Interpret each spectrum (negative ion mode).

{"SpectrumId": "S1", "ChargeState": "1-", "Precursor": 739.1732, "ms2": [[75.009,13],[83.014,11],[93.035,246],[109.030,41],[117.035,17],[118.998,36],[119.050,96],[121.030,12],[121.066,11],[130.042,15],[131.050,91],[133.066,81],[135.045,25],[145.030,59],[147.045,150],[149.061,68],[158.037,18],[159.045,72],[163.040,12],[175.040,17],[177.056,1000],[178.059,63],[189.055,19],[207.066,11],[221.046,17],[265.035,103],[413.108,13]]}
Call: Ion C32H35O20-, likely [M-H]- of C32H36O20; structure open. Collision energy 27.5.
Annotated peaks: 265.035 C12H9O7- | 177.056 C10H9O3- | 159.045 C10H7O2- | 149.061 C9H9O2- | 147.045 C9H7O2- | 145.030 C9H5O2- | 133.066 C9H9O- | 131.050 C9H7O- | 119.050 C8H7O- | 109.030 C6H5O2- | 93.035 C6H5O-

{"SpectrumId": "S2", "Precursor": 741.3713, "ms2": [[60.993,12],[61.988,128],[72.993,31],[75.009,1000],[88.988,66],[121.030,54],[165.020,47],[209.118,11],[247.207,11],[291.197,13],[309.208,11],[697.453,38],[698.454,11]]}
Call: Not annotated. Collision energy 27.5.

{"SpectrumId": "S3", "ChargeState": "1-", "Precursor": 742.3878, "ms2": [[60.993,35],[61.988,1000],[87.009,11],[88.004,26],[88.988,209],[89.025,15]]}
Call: Precursor ion composition C33H60NO17-; no structure assigned. Collision energy 27.5.
Annotated peaks: 88.988 C2HO4-

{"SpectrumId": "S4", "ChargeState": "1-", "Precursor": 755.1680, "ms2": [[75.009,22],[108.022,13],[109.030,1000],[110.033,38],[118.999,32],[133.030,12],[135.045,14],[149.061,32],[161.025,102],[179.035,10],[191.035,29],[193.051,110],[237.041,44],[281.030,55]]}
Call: Level 4: C32H36O21 | [M-H]-. Collision energy 27.5.
Annotated peaks: 281.030 C12H9O8- | 237.041 C11H9O6- | 193.051 C10H9O4- | 161.025 C9H5O3- | 109.030 C6H5O2-

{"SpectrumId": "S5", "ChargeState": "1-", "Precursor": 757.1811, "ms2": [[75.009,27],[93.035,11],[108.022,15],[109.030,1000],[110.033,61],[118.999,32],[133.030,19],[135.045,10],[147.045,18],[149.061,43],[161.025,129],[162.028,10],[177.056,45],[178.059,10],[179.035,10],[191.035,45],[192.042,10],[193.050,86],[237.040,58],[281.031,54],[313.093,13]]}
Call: C38H26FN8O9- fits the precursor and fragments; [M-H]- of C38H27FN8O9. Structure not assigned. Collision energy 27.5.
Annotated peaks: 191.035 C10H7O4- | 177.056 C10H9O3- | 161.025 C9H5O3- | 149.061 C9H9O2- | 109.030 C6H5O2-

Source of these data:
Study organism: Nephrolepis auriculata
MS platform: Q Exactive
Project: Reference metabolome of Nephrolepis auriculata, several tissues, redundant spectra removed
